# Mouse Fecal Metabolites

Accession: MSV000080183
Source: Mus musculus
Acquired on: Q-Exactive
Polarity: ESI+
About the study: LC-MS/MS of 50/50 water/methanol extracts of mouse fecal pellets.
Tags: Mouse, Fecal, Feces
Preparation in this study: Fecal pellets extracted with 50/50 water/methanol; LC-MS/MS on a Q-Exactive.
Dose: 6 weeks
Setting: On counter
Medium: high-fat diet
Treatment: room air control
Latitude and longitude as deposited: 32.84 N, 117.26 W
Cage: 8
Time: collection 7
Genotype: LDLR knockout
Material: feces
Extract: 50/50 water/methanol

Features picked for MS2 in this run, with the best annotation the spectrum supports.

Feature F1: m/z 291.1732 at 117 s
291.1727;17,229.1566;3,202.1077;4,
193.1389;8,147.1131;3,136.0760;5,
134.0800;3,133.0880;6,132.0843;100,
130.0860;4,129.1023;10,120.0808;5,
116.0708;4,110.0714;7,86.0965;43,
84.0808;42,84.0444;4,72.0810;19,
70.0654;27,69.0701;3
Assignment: Ion C13H27N2O3S+, likely [M+H]+ of C13H26N2O3S; structure open. (p = 0.93).
Peak assignments: 70.0654 C4H8N+ | 72.0810 C4H10N+ | 84.0444 C4H6NO+ | 84.0808 C5H10N+ | 86.0965 C5H12N+ | 116.0708 C5H10NO2+ (loss of C8H17NOS) | 120.0808 C8H10N+ (loss of C5H17NO3S) | 129.1023 C6H13N2O+ (loss of C7H14O2S) | 132.0843 C6H14NS+ (loss of C7H13NO3) | 136.0760 C8H10NO+ (loss of C5H17NO2S) | 291.1727 C13H27N2O3S+ (precursor)

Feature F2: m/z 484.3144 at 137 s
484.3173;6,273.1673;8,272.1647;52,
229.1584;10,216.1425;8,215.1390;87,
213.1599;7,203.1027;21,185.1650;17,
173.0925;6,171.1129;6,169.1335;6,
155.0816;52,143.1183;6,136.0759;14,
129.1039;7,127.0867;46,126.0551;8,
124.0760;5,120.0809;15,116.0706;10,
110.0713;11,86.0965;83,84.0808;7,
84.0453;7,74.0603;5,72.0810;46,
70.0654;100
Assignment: Ion C23H42N5O6+, likely [M+H]+ of C23H41N5O6; structure open. (p = 0.96).
Peak assignments: 70.0654 C4H8N+ | 72.0810 C4H10N+ | 74.0603 C3H8NO+ | 84.0453 C4H6NO+ | 84.0808 C5H10N+ | 86.0965 C5H12N+ | 110.0713 C5H8N3+ | 116.0706 C5H10NO2+ | 120.0809 C8H10N+ | 124.0760 C7H10NO+ | 126.0551 C6H8NO2+ | 127.0867 C6H11N2O+ | 136.0759 C8H10NO+ | 143.1183 C7H15N2O+ | 155.0816 C7H11N2O2+ | 169.1335 C9H17N2O+ | 171.1129 C8H15N2O2+ | 173.0925 C7H13N2O3+ | 185.1650 C10H21N2O+ | 203.1027 C8H15N2O4+ | 213.1599 C11H21N2O2+ | 215.1390 C10H19N2O3+ | 229.1584 C16H21O+ | 484.3173 C23H42N5O6+ (precursor)
Candidates for C23H41N5O6 [M+H]+, with the chance of each: CC(C)CC(NC(=O)C(N)C(C)C)C(=O)NCC(=O)N1CCCC1C(=O)NC(C(=O)O)C(C)C (47%) | CCC(C)C(NC(=O)C(N)C(C)C)C(=O)NCC(=O)N1CCCC1C(=O)NC(C(=O)O)C(C)C (in silico) (4%) | CCC(C)C(N)C(=O)NC(C(=O)NCC(=O)N1CCCC1C(=O)NC(C(=O)O)C(C)C)C(C)C (in silico) (4%) | other (45%)

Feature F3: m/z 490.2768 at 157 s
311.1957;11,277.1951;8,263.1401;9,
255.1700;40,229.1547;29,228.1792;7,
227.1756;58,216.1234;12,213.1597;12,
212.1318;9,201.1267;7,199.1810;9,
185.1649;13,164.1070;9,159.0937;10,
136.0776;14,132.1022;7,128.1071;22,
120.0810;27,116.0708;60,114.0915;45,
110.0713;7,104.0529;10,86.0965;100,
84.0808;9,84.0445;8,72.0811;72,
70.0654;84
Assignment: Ion C22H40N3O9+, likely [M+H]+ of C22H39N3O9; structure open. (p = 0.90).
Peak assignments: 70.0654 C4H8N+ | 72.0811 C4H10N+ | 84.0445 C4H6NO+ | 84.0808 C5H10N+ | 86.0965 C5H12N+ | 110.0713 C5H8N3+ | 114.0915 C6H12NO+ | 116.0708 C5H10NO2+ | 120.0810 C8H10N+ | 128.1071 C7H14NO+ | 132.1022 C6H14NO2+ | 164.1070 C10H14NO+ | 185.1649 C10H21N2O+ | 199.1810 C11H23N2O+ | 201.1267 C14H17O+ | 213.1597 C11H21N2O2+ | 216.1234 C10H18NO4+ | 227.1756 C12H23N2O2+ | 229.1547 C11H21N2O3+ | 255.1700 C13H23N2O3+ | 263.1401 C14H19N2O3+ | 277.1951 C21H25+ | 311.1957 C16H27N2O4+ (loss of C6H13NO5)

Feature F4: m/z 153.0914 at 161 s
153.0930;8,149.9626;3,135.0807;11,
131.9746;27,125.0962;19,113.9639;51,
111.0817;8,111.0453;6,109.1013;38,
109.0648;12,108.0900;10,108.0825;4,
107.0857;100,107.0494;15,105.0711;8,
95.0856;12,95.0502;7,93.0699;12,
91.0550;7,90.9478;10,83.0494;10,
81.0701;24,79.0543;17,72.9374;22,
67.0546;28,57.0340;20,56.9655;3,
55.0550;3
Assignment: Composition C9H13O2+; not identified further. (p = 1.00).
Peak assignments: 57.0340 C3H5O+ (loss of C6H8O) | 67.0546 C5H7+ (loss of C4H6O2) | 79.0543 C6H7+ (loss of C3H6O2) | 81.0701 C6H9+ (loss of C3H4O2) | 83.0494 C5H7O+ (loss of C4H6O) | 91.0550 C7H7+ (loss of C2H6O2) | 93.0699 C7H9+ (loss of C2H4O2) | 95.0502 C6H7O+ (loss of C3H6O) | 95.0856 C7H11+ (loss of C2H2O2) | 105.0711 C8H9+ (loss of CH4O2) | 107.0494 C7H7O+ (loss of C2H6O) | 107.0857 C8H11+ (loss of CH2O2) | 109.0648 C7H9O+ (loss of C2H4O) | 109.1013 C8H13+ (loss of CO2) | 111.0453 C6H7O2+ (loss of C3H6) | 111.0817 C7H11O+ (loss of C2H2O) | 125.0962 C8H13O+ (loss of CO) | 135.0807 C9H11O+ (loss of H2O)

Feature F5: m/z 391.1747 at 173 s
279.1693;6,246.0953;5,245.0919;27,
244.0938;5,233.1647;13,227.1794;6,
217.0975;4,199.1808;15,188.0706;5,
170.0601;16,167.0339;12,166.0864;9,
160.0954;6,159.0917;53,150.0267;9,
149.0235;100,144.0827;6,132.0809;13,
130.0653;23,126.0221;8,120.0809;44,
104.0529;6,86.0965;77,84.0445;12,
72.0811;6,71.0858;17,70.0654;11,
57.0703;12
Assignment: Formula C22H22N4O3, ion [M+H]+. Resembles H-trp-trp-oh (NC(Cc1c[nH]c2ccccc12)C(=O)NC(Cc1c[nH]c2ccccc12)C(=O)O) but not peak for peak; possibly an isomer.
Peak assignments: 57.0703 C4H9+ | 70.0654 C4H8N+ | 71.0858 C5H11+ | 72.0811 C4H10N+ | 86.0965 C5H12N+ | 120.0809 C8H10N+ | 130.0653 C9H8N+ | 132.0809 C9H10N+ | 149.0235 C8H5O3+ | 159.0917 C10H11N2+ | 167.0339 C6H5N3O3+• | 170.0601 C11H8NO+ | 188.0706 C11H10NO2+ | 217.0975 C12H13N2O2+ (loss of C10H10N2O) | 245.0919 C13H13N2O3+ (loss of C9H10N2)

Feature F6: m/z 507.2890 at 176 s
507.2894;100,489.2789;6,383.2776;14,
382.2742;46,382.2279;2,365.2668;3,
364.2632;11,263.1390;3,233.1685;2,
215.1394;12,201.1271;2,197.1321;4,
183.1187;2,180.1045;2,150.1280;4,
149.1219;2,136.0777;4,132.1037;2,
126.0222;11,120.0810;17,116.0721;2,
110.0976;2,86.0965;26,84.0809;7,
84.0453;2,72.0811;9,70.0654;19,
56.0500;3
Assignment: Composition C27H43N2O5S+; not identified further. Another ion of the same compound would help confirm this. (p = 0.93).
Peak assignments: 56.0500 C3H6N+ | 70.0654 C4H8N+ | 72.0811 C4H10N+ | 84.0809 C5H10N+ | 86.0965 C5H12N+ | 110.0976 C7H12N+ | 120.0810 C8H10N+ | 126.0222 C2H8NO3S+ | 150.1280 C10H16N+ | 180.1045 C7H18NO2S+ | 197.1321 C15H17+ | 215.1394 C10H19N2O3+ | 233.1685 C11H25N2OS+ | 263.1390 C14H19N2O3+ | 364.2632 C25H34NO+ (loss of C2H9NO4S) | 382.2742 C25H36NO2+ (loss of C2H7NO3S) | 489.2789 C27H41N2O4S+ (loss of H2O) | 507.2894 C27H43N2O5S+ (precursor)

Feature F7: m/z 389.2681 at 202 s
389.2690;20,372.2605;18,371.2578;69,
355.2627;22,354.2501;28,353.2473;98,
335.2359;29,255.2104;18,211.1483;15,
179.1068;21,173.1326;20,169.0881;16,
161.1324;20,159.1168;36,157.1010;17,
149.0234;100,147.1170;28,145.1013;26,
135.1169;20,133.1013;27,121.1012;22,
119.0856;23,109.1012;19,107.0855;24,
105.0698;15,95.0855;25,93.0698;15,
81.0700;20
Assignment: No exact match. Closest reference: a known compound, CC(CCC(=O)O)C1CCC2C3CC(=O)C4CC(O)CCC4(C)C3CCC12C ([M+H-H2O]+ 373.2737), shifted by +15.9949 (+O). That gives C24H37O4+. The formula is firmer than the structure.
Peak assignments: 95.0855 C7H11+ | 105.0698 C8H9+ | 107.0855 C8H11+ | 109.1012 C8H13+ | 119.0856 C9H11+ | 121.1012 C9H13+ | 133.1013 C10H13+ | 135.1169 C10H15+ | 145.1013 C11H13+ | 147.1170 C11H15+ | 157.1010 C12H13+ | 159.1168 C12H15+ | 161.1324 C12H17+ | 173.1326 C13H17+ | 179.1068 C11H15O2+ | 211.1483 C16H19+ (loss of C8H18O4) | 335.2359 C24H31O+ (loss of 3 H2O) | 353.2473 C24H33O2+ (loss of 2 H2O) | 371.2578 C24H35O3+ (loss of H2O) | 389.2690 C24H37O4+ (precursor)

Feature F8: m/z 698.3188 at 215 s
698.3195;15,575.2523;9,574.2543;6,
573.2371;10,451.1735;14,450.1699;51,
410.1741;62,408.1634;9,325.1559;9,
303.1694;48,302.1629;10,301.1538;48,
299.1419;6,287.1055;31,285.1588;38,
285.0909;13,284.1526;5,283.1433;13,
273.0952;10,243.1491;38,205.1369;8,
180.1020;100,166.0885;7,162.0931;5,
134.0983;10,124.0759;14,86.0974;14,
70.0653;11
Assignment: Ion C35H48N5O8S+, likely [M+H]+ of C35H47N5O8S; structure open. (p = 0.92).
Peak assignments: 70.0653 C4H8N+ | 86.0974 C5H12N+ | 124.0759 C7H10NO+ | 180.1020 C10H14NO2+ | 205.1369 C9H21N2OS+ | 243.1491 C15H19N2O+ | 303.1694 C17H23N2O3+ | 450.1699 C21H28N3O6S+ | 573.2371 C28H37N4O7S+ (loss of C7H11NO) | 698.3195 C35H48N5O8S+ (precursor)
Candidates for C35H47N5O8S [M+H]+, with the chance of each: C=CC1=C(C)C(Cc2[nH]c(Cc3[nH]c(CC4NC(=O)C(C)=C4CC)c(C)c3CCC(=O)NCCS(=O)(=O)O)c(CCC(=O)O)c2C)NC1=O (in silico) (6%) | C=CC1=C(C)C(Cc2[nH]c(Cc3[nH]c(CC4NC(=O)C(CC)=C4C)c(C)c3CCC(=O)NCCS(=O)(=O)O)c(CCC(=O)O)c2C)NC1=O (in silico) (5%) | other (89%)

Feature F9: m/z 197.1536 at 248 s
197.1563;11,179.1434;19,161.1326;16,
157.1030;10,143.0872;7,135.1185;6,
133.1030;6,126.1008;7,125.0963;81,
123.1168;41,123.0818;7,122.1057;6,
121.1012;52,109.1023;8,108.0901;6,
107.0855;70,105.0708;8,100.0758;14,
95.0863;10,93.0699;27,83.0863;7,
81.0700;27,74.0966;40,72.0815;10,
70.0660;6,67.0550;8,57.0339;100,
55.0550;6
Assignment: Composition C12H21O2+; not identified further. (p = 0.99).
Peak assignments: 55.0550 C4H7+ (loss of C8H14O2) | 57.0339 C3H5O+ (loss of C9H16O) | 67.0550 C5H7+ (loss of C7H14O2) | 81.0700 C6H9+ (loss of C6H12O2) | 83.0863 C6H11+ (loss of C6H10O2) | 93.0699 C7H9+ (loss of C5H12O2) | 95.0863 C7H11+ (loss of C5H10O2) | 105.0708 C8H9+ (loss of C4H12O2) | 107.0855 C8H11+ (loss of C4H10O2) | 109.1023 C8H13+ (loss of C4H8O2) | 121.1012 C9H13+ (loss of C3H8O2) | 123.0818 C8H11O+ (loss of C4H10O) | 123.1168 C9H15+ (loss of C3H6O2) | 125.0963 C8H13O+ (loss of C4H8O) | 161.1326 C12H17+ (loss of 2 H2O) | 179.1434 C12H19O+ (loss of H2O)

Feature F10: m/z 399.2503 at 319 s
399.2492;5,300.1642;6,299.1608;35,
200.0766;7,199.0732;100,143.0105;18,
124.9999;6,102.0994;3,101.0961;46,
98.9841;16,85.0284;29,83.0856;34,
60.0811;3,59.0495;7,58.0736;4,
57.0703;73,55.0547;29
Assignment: Composition C18H40O7P+; not identified further. Likely class: Organic phosphoric acids and derivatives. (p = 1.00).
Peak assignments: 55.0547 C4H7+ | 57.0703 C4H9+ | 59.0495 C3H7O+ | 83.0856 C6H11+ | 85.0284 C4H5O2+ | 98.9841 H4O4P+ | 101.0961 C6H13O+ | 124.9999 C2H6O4P+ | 143.0105 C2H8O5P+ | 199.0732 C6H16O5P+ | 299.1608 C12H28O6P+ (loss of C6H12O) | 399.2492 C18H40O7P+ (precursor)
